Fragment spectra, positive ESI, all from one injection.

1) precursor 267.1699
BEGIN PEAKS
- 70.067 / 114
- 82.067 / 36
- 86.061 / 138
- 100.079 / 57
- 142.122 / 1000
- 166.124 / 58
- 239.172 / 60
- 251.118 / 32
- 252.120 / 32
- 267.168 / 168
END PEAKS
C14H23N2O3+; most likely C14H22N2O3 as [M+H]+. No structure assigned. Class: Carboxylic acids and derivatives. Confidence 0.92. Observed at 760 s.
Annotated peaks: 86.061 C4H8NO+; 142.122 C8H16NO+; 166.124 C10H16NO+; 267.168 C14H23N2O3+ (precursor)

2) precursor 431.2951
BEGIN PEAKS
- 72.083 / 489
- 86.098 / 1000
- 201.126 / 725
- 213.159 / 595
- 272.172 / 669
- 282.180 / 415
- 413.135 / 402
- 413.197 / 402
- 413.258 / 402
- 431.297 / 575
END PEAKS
Unassigned. Observed at 731 s.

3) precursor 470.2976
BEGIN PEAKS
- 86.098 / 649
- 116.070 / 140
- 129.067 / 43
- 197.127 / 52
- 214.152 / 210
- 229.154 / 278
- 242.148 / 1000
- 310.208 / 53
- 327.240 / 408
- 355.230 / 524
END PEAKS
C22H40N5O6+; most likely C22H39N5O6 as [M+H]+. No structure assigned. Confidence 0.98. Observed at 767 s.
Annotated peaks: 86.098 C5H12N+; 116.070 C5H10NO2+; 129.067 C5H9N2O2+; 242.148 C11H20N3O3+; 310.208 C11H28N5O5+; 327.240 C16H31N4O3+

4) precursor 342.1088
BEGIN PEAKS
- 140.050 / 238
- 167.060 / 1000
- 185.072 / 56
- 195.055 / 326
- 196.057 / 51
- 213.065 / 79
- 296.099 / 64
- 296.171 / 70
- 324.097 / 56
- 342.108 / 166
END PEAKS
C17H16N3O5+; most likely C17H15N3O5 as [M+H]+. No structure assigned. Class: Carboxylic acids and derivatives. Confidence 0.97. Observed at 739 s.
Structure candidates for C17H15N3O5 [M+H]+, most likely first: O=C(O)CCC(NC(=O)c1nccc2c1[nH]c1ccccc12)C(=O)O (in silico): 0.10; O=C(O)CCC(NC(=O)c1cc2c(cn1)[nH]c1ccccc12)C(=O)O (in silico): 0.09; something else: 0.81
Annotated peaks: 140.050 C10H6N+; 167.060 C11H7N2+; 185.072 C11H9N2O+; 195.055 C12H7N2O+; 213.065 C12H9N2O2+; 324.097 C17H14N3O4+; 342.108 C17H16N3O5+ (precursor)

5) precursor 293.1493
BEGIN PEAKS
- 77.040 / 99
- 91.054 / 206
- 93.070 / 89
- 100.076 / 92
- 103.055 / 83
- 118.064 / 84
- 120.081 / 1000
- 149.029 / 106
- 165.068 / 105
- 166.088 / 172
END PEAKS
Ion formula probably C15H21N2O4+. Confidence 0.89. Observed at 771 s.
Annotated peaks: 77.040 C6H5+; 91.054 C7H7+; 93.070 C7H9+; 100.076 C5H10NO+; 103.055 C8H7+; 120.081 C8H10N+; 166.088 C9H12NO2+

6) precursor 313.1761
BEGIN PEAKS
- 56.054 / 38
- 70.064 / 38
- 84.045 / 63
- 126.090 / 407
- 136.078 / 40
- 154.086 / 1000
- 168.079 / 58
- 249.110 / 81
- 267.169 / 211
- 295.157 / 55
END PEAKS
C15H25N2O5+; most likely C15H24N2O5 as [M+H]+. No structure assigned. Class: Carboxylic acids and derivatives. Confidence 0.94. Observed at 740 s.
Annotated peaks: 84.045 C4H6NO+; 126.090 C7H12NO+; 154.086 C8H12NO2+; 267.169 C14H23N2O3+

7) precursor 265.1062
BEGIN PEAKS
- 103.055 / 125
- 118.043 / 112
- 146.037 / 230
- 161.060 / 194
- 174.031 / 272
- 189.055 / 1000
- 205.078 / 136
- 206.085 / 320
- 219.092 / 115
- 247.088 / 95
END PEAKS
C14H17O5+; most likely C14H16O5 as [M+H]+. No structure assigned. Confidence 0.96. Observed at 738 s.
Annotated peaks: 103.055 C8H7+; 161.060 C10H9O2+; 189.055 C11H9O3+

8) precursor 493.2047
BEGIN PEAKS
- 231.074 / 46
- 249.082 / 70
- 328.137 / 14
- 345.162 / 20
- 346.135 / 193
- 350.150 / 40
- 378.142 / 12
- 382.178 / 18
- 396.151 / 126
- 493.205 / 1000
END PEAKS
C24H30N4NaO6+; most likely C24H30N4O6 as [M+Na]+. No structure assigned. Class: Polypeptides. Confidence 0.98. Observed at 739 s.
Structure candidates for C24H30N4O6 [M+Na]+, most likely first: O=C1CCC(C(=O)N2CCCC2C(=O)NC(Cc2ccccc2)C(=O)N2CCCC2C(=O)O)N1 (in silico): 0.07; O=C1CCC(C(=O)N2CCCC2C(=O)N2CCCC2C(=O)NC(Cc2ccccc2)C(=O)O)N1 (in silico): 0.07; something else: 0.86
Annotated peaks: 345.162 C22H21N2O2+; 346.135 C15H21N3NaO5+; 382.178 C21H24N3O4+; 396.151 C19H23N3NaO5+; 493.205 C24H30N4NaO6+ (precursor)

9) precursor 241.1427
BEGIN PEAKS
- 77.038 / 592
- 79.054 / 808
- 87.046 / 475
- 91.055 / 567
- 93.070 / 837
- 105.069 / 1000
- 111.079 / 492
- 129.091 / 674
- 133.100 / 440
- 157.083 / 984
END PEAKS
C13H21O4+; most likely C13H20O4 as [M+H]+. No structure assigned. Confidence 0.93. Observed at 747 s.
Annotated peaks: 77.038 C6H5+; 79.054 C6H7+; 91.055 C7H7+; 93.070 C7H9+; 105.069 C8H9+; 111.079 C7H11O+; 129.091 C7H13O2+; 133.100 C10H13+

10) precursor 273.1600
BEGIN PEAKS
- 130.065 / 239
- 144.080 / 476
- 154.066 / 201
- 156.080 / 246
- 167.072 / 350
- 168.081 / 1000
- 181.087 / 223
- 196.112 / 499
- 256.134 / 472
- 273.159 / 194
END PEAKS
C16H21N2O2+; most likely C16H20N2O2 as [M+H]+. No structure assigned. Confidence 0.98. Observed at 740 s.
Structure candidates for C16H20N2O2 [M+H]+, most likely first: CC(C)CC1NC(C(=O)O)Cc2c1[nH]c1ccccc21: 0.13; CCCCC1NC(C(=O)O)Cc2c1[nH]c1ccccc21: 0.06; CC(C)=CCc1[nH]c2ccccc2c1CC(N)C(=O)O: 0.04; something else: 0.77
Annotated peaks: 130.065 C9H8N+; 144.080 C10H10N+; 154.066 C11H8N+; 156.080 C11H10N+; 168.081 C12H10N+; 196.112 C14H14N+; 256.134 C16H18NO2+; 273.159 C16H21N2O2+ (precursor)

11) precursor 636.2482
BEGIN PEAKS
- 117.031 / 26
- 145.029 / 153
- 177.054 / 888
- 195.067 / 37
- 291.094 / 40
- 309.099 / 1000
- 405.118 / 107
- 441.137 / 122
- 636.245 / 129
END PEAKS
C27H42NO16+; most likely C27H38O16 as [M+NH4]+. No structure assigned. Confidence 0.98. Observed at 760 s.
Annotated peaks: 145.029 C9H5O2+; 177.054 C10H9O3+; 309.099 C15H17O7+; 441.137 C20H25O11+; 636.245 C27H42NO16+ (precursor)

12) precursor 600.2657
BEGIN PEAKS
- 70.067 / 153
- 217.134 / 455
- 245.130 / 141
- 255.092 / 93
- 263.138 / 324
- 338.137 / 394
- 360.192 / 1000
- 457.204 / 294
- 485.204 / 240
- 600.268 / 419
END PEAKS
C29H38N5O9+; most likely C29H37N5O9 as [M+H]+. No structure assigned. Confidence 0.96. Observed at 759 s.
Structure candidates for C29H37N5O9 [M+H]+, most likely first: O=C(O)CCC(NC(=O)C1CCC(=O)N1)C(=O)N1CCCC1C(=O)NC(Cc1ccccc1)C(=O)N1CCCC1C(=O)O (in silico): 0.13; something else: 0.87
Annotated peaks: 217.134 C13H17N2O+; 245.130 C14H17N2O2+; 263.138 C14H19N2O3+; 360.192 C19H26N3O4+; 485.204 C24H29N4O7+; 600.268 C29H38N5O9+ (precursor)

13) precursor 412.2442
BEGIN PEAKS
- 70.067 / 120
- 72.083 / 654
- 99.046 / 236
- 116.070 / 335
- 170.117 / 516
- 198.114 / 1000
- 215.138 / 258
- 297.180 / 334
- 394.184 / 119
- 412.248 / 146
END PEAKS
Ion formula C20H34N3O6+; adduct and structure open. Confidence 0.98. Observed at 744 s.
Annotated peaks: 116.070 C5H10NO2+; 170.117 C9H16NO2+; 215.138 C10H19N2O3+; 297.180 C15H25N2O4+; 412.248 C20H34N3O6+ (precursor)

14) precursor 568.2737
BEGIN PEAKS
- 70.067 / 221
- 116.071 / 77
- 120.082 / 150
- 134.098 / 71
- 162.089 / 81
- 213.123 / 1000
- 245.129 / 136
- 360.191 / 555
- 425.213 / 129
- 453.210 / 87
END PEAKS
C29H38N5O7+; most likely C29H37N5O7 as [M+H]+. No structure assigned. Confidence 0.94. Observed at 748 s.
Structure candidates for C29H37N5O7 [M+H]+, most likely first: O=C1CCC(C(=O)N2CCCC2C(=O)NC(Cc2ccccc2)C(=O)N2CCCC2C(=O)N2CCCC2C(=O)O)N1 (in silico): 0.17; something else: 0.83
Annotated peaks: 116.071 C5H10NO2+; 120.082 C8H10N+; 213.123 C10H17N2O3+; 245.129 C14H17N2O2+; 360.191 C19H26N3O4+; 453.210 C24H29N4O5+

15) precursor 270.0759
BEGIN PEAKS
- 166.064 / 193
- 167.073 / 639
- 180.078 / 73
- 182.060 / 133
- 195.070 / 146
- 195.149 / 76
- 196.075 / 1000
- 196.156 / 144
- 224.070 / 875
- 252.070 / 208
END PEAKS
C15H12NO4+; most likely C15H11NO4 as [M+H]+. No structure assigned. Confidence 0.92. Observed at 735 s.
Annotated peaks: 166.064 C12H8N+; 182.060 C12H8NO+; 196.075 C13H10NO+; 224.070 C14H10NO2+

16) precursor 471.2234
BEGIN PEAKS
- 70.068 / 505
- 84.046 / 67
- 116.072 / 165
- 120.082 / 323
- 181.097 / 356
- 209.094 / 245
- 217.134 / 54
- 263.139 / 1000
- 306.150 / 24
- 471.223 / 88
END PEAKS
C24H31N4O6+; most likely C24H30N4O6 as [M+H]+. No structure assigned. Confidence 0.94. Observed at 739 s.
Structure candidates, most likely first: O=C1CCC(C(=O)N2CCCC2C(=O)NC(Cc2ccccc2)C(=O)N2CCCC2C(=O)O)N1 as [M+H]+ (in silico): 0.07; O=C1CCC(C(=O)N2CCCC2C(=O)N2CCCC2C(=O)NC(Cc2ccccc2)C(=O)O)N1 as [M+H]+ (in silico): 0.05; NC(CCC(=O)O)C(=O)N1CCCC1C(=O)NC(Cc1ccccc1)C(=O)N1CCCC1C(=O)O as [M+H-H2O]+ (in silico): 0.03; something else: 0.85
Annotated peaks: 84.046 C4H6NO+; 116.072 C5H10NO2+; 120.082 C8H10N+; 181.097 C9H13N2O2+; 209.094 C10H13N2O3+; 217.134 C13H17N2O+; 263.139 C14H19N2O3+; 471.223 C24H31N4O6+ (precursor)

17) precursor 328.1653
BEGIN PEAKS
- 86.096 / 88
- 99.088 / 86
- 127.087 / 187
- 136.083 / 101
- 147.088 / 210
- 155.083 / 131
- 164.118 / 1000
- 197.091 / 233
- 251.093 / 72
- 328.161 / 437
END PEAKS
Ion C18H22N3O3+; neutral C18H21N3O3, RDBE 10; structure open. Observed at 735 s.
Annotated peaks: 86.096 C5H12N+; 127.087 C6H11N2O+; 164.118 C9H14N3+; 197.091 C9H13N2O3+

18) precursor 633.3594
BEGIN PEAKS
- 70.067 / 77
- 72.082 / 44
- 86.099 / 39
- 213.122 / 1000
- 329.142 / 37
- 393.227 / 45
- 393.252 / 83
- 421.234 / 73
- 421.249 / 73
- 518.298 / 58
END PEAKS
C31H49N6O8+; most likely C31H48N6O8 as [M+H]+. No structure assigned. Confidence 0.96. Observed at 763 s.
Structure candidates for C31H48N6O8 [M+H]+, most likely first: CCC(C)C(NC(=O)C(NC(=O)C1CCCN1C(=O)C1CCC(=O)N1)C(C)C)C(=O)N1CCCC1C(=O)N1CCCC1C(=O)O (in silico): 0.15; CC(C)CC(NC(=O)C(NC(=O)C1CCCN1C(=O)C1CCC(=O)N1)C(C)C)C(=O)N1CCCC1C(=O)N1CCCC1C(=O)O (in silico): 0.04; something else: 0.81
Annotated peaks: 72.082 C4H10N+; 421.234 C22H33N2O6+; 421.249 C26H33N2O3+; 518.298 C26H40N5O6+

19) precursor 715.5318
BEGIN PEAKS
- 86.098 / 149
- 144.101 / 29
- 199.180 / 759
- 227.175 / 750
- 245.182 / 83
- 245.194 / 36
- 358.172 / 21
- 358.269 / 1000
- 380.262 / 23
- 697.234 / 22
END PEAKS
Ion formula C36H71N6O8+; adduct and structure open. Confidence 0.97. Observed at 752 s.
Annotated peaks: 86.098 C5H12N+; 227.175 C12H23N2O2+; 358.269 C18H36N3O4+

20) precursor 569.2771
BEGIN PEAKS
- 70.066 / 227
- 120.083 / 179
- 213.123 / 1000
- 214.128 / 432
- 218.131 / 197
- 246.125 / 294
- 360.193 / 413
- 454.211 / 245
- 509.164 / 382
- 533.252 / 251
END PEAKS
Best formula C31H33FN8O2 as [M+H]+; not identified further. Observed at 738 s.
Annotated peaks: 70.066 C4H8N+; 120.083 C5H11FNO+; 218.131 C9H17FN3O2+; 246.125 C13H16N3O2+

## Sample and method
Source given for the study: vinegar
Instrument: Agilent 5977B,  TripleTOF5600
Sample metadata: material: commercial vinegar
Data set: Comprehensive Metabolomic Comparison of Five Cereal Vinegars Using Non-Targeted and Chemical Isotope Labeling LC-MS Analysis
